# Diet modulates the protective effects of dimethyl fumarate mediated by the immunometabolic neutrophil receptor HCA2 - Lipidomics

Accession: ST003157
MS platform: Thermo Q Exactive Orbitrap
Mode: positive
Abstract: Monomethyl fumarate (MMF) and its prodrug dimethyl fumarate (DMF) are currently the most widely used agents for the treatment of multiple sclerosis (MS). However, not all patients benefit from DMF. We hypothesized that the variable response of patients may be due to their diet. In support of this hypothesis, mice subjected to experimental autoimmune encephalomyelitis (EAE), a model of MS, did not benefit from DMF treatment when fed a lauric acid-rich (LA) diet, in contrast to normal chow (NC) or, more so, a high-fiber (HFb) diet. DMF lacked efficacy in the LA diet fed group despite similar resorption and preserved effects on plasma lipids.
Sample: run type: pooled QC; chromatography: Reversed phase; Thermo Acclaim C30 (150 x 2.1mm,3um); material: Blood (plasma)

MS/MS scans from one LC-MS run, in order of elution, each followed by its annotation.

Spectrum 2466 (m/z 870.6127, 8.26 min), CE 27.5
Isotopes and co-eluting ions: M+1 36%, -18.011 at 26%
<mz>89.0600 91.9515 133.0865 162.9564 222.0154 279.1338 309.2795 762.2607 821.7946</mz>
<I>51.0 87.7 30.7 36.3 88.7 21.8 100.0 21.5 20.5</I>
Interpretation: No annotation.

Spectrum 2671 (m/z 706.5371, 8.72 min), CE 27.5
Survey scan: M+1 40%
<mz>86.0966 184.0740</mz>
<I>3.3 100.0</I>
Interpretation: [M+H]+ of PC 30:0, C38H76NO8P.

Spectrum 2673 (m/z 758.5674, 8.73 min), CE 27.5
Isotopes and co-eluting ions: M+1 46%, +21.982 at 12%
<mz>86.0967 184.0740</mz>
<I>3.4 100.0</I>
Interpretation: Likely formula C42H80NO8P ([M+H]+, ion C42H81NO8P+).

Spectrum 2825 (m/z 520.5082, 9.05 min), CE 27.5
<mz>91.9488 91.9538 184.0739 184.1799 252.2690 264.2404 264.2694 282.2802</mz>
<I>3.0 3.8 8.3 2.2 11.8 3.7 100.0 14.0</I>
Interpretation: Peaks explained: 282.2802 C18H36NO+, 264.2694 C18H34N+, 252.2690 C17H34N+. Fragments are those of a ceramide. Mass fits Cer 18:1;O2/16:0, C34H67NO3, as [M+H-H2O]+. Double-bond positions are not determined.

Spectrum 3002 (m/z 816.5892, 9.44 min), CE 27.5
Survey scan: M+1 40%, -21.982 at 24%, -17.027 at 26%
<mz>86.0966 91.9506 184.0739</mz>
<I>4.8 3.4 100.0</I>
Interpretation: Assigned ions: 184.0739 C5H15NO4P+, 86.0966 C5H12N+. Level 3: PC O-40:8 | C48H82NO7P | [M+H]+. Sum composition; the individual chains are not resolved.

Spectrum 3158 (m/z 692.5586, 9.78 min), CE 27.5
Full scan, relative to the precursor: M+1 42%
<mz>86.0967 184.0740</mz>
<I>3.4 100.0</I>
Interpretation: [M+H]+ of PC O-30:0, C38H78NO7P.

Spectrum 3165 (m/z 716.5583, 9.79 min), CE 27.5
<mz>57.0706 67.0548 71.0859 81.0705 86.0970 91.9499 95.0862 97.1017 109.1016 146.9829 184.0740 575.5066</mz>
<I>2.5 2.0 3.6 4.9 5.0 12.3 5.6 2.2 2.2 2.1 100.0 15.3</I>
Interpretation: Assigned ions: 575.5066 C37H67O4+, 184.0740 C5H15NO4P+, 95.0862 C7H11+, 86.0970 C5H12N+, 81.0705 C6H9+. Likely formula C40H78NO7P ([M+H]+, ion C40H79NO7P+).

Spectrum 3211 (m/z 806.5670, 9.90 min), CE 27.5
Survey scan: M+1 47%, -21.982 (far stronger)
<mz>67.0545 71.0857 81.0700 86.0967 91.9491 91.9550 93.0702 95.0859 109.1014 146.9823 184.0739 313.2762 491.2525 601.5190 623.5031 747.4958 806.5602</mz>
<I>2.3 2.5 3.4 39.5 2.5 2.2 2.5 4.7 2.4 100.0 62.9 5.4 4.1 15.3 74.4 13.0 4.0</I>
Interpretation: Fragments: 747.4958 C41H73NaO8P+, 313.2762 C19H37O3+, 146.9823 C2H5NaO4P+, 86.0967 C5H12N+. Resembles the [M+Na]+ spectrum of PC 36:4 (m/z 804.5514); the precursor differs by +H2. 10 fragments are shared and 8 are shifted. Likely C44H82NO8P, observed as [M+Na]+. Treat the relationship as a lead only.

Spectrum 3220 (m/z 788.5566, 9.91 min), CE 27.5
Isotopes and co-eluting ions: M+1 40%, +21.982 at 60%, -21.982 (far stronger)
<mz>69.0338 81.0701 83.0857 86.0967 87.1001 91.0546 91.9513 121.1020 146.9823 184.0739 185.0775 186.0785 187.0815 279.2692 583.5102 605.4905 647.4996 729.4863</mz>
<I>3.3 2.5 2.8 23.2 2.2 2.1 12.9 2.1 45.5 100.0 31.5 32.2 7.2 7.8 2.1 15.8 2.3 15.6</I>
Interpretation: Assigned ions: 729.4863 C41H71NaO7P+, 146.9823 C2H5NaO4P+, 86.0967 C5H12N+. Composition C44H80NNaO7P+; not identified further. Class: Glycerophospholipids.

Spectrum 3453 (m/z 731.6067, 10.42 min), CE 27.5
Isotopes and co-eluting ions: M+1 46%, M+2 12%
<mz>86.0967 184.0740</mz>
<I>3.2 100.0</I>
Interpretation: Composition C41H84N2O6P+; not identified further.

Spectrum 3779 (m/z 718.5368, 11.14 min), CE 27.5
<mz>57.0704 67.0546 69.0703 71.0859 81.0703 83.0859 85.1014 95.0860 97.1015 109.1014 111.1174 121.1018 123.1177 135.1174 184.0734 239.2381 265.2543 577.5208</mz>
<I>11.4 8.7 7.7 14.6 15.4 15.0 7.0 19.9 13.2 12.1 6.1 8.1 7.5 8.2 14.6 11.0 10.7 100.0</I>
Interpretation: Main product ions: 577.5208 C37H69O4+, 95.0860 C7H11+, 81.0703 C6H9+. Composition C39H77NO8P+; not identified further.

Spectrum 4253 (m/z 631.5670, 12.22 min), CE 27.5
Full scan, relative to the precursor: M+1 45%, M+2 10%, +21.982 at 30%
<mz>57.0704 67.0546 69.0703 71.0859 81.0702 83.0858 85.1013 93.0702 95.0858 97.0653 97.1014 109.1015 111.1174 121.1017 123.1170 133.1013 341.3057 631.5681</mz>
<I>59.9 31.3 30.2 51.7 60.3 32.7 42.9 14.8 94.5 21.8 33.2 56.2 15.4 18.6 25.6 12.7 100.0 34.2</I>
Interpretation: Peaks explained: 109.1015 C8H13+, 95.0858 C7H11+, 81.0702 C6H9+, 57.0704 C4H9+. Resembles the [M+H-H2O]+ spectrum of DG 34:1 (m/z 577.5190); the precursor differs by +C4H6. 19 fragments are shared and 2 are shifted. Ion formula C41H75O4+. The scaffold is a hypothesis.

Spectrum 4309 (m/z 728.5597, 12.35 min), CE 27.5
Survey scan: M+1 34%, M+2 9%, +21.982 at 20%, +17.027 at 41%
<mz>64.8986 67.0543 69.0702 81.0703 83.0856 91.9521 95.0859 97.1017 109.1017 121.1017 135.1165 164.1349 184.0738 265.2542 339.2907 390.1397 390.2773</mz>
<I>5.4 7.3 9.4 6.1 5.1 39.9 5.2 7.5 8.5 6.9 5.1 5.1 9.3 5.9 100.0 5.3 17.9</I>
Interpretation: Peaks explained: 339.2907 C21H39O3+, 184.0738 C5H15NO4P+, 109.1017 C8H13+, 97.1017 C7H13+, 69.0702 C5H9+, 67.0543 C5H7+. Likely formula C41H78NO7P ([M+H]+, ion C41H79NO7P+).

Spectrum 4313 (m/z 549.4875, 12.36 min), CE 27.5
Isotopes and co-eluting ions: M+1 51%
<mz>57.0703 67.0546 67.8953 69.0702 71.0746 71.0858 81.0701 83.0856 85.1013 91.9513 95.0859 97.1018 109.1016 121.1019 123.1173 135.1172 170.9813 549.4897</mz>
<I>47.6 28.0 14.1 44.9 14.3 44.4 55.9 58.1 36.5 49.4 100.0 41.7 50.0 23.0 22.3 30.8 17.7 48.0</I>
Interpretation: Assigned ions: 95.0859 C7H11+, 83.0856 C6H11+, 81.0701 C6H9+. Likely formula C35H66O5 ([M+H-H2O]+, ion C35H65O4+).

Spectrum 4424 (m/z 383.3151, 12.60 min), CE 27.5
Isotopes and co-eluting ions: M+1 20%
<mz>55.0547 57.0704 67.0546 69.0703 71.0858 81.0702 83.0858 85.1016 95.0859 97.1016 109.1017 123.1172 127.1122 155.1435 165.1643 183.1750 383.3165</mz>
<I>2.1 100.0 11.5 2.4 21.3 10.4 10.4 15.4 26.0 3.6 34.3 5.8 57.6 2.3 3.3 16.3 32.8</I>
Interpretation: Fragments: 183.1750 C12H23O+, 127.1122 C8H15O+, 109.1017 C8H13+, 95.0859 C7H11+, 71.0858 C5H11+, 57.0704 C4H9+. Ion formula probably C23H43O4+.

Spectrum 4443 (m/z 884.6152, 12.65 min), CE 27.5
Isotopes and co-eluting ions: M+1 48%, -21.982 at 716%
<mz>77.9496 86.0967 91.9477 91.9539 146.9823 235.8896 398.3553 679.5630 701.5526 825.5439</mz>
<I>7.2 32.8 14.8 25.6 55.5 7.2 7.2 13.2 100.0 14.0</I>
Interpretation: Assigned ions: 146.9823 C2H5NaO4P+, 86.0967 C5H12N+. Likely formula C50H88NO8P ([M+Na]+, ion C50H88NNaO8P+).

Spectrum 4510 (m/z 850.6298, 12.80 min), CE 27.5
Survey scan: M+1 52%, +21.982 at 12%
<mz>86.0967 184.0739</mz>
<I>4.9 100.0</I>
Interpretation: Assigned ions: 184.0739 C5H15NO4P+, 86.0967 C5H12N+. Composition C49H89NO8P+; not identified further.

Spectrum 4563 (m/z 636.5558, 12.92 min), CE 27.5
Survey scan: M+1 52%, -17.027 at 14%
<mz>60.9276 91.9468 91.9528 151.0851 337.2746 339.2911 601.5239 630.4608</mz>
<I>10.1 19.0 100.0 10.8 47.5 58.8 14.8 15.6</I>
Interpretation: Assigned ions: 339.2911 C21H39O3+, 337.2746 C21H37O3+. Fragments are those of a diacylglycerol. Mass fits DG 18:1_18:2, C39H70O5, as [M+NH4]+.

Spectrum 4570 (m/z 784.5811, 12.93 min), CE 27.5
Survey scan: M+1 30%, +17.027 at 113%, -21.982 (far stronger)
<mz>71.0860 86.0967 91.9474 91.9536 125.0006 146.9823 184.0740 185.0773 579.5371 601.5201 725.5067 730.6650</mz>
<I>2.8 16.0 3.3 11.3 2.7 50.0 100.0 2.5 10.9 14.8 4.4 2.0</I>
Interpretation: Composition C42H84NNaO8P+; not identified further. Class: Glycerophospholipids. Another ion of the same compound would help confirm this.

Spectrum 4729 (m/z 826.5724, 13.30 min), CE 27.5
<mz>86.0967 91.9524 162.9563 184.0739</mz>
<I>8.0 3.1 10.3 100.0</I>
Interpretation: [M+K]+ of PC 36:1, C44H86NO8P. Another ion of the same compound would help confirm this.

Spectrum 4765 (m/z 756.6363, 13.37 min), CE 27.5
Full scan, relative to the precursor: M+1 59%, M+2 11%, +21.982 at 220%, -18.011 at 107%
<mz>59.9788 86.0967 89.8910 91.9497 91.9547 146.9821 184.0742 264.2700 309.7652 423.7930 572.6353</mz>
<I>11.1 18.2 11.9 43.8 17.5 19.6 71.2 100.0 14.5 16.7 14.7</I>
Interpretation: Lipid: HexCer 18:1;O2/20:0 (C44H85NO8, [M+H]+). Double-bond positions are not determined.

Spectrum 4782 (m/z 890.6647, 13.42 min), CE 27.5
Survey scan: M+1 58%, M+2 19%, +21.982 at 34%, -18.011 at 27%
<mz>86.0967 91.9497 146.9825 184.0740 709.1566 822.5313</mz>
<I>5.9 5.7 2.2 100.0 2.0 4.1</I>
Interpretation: Peaks explained: 184.0740 C5H15NO4P+, 86.0967 C5H12N+. [M+H]+ of PC 44:6, C52H92NO8P.

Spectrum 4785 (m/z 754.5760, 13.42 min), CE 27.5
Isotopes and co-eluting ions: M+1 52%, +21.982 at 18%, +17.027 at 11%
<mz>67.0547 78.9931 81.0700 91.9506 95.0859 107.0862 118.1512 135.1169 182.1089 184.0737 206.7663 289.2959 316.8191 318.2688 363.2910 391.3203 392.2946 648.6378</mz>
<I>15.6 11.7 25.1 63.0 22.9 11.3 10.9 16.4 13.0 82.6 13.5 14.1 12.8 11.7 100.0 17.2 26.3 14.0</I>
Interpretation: Fragment formulas: 363.2910 C23H39O3+, 184.0737 C5H15NO4P+, 81.0700 C6H9+. Composition C43H81NO7P+; not identified further.

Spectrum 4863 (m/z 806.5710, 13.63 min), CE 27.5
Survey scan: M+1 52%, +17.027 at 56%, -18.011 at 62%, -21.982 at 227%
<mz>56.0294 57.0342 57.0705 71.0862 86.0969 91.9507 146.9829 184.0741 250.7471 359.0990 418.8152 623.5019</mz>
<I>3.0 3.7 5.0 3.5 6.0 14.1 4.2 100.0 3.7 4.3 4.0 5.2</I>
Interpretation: Fragment formulas: 184.0741 C5H15NO4P+, 86.0969 C5H12N+, 57.0705 C4H9+. [M+H]+ of PC 38:6, C46H80NO8P.

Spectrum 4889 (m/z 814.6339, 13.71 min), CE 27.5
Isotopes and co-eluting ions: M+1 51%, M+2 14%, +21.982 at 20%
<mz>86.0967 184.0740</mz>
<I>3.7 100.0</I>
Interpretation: [M+H]+ of PC 38:2, C46H88NO8P.

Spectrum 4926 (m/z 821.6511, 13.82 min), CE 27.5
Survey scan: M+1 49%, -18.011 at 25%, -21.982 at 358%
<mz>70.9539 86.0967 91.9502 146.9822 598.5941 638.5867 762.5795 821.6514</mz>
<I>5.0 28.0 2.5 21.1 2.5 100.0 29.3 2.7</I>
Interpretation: Fragment formulas: 762.5795 C43H82NNaO6P+, 146.9822 C2H5NaO4P+, 86.0967 C5H12N+. Likely formula C46H91N2O6P ([M+Na]+, ion C46H91N2NaO6P+).

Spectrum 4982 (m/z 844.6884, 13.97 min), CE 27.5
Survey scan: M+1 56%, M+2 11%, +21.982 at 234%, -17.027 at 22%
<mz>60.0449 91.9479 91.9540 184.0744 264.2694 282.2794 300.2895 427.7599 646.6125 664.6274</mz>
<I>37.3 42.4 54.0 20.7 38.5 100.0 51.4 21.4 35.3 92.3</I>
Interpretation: Main product ions: 664.6274 C42H82NO4+, 300.2895 C18H38NO2+, 282.2794 C18H36NO+. Likely formula C48H93NO10 ([M+H]+, ion C48H94NO10+).

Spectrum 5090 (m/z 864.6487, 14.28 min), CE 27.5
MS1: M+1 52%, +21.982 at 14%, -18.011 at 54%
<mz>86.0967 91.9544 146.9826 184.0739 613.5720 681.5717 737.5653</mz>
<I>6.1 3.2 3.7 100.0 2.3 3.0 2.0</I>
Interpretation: Likely formula C50H90NO8P ([M+H]+, ion C50H91NO8P+).

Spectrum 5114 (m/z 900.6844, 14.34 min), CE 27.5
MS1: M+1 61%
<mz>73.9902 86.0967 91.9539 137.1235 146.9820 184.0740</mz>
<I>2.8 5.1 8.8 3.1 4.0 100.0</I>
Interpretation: Peaks explained: 184.0740 C5H15NO4P+, 86.0967 C5H12N+. Composition C54H95NO7P+; not identified further.
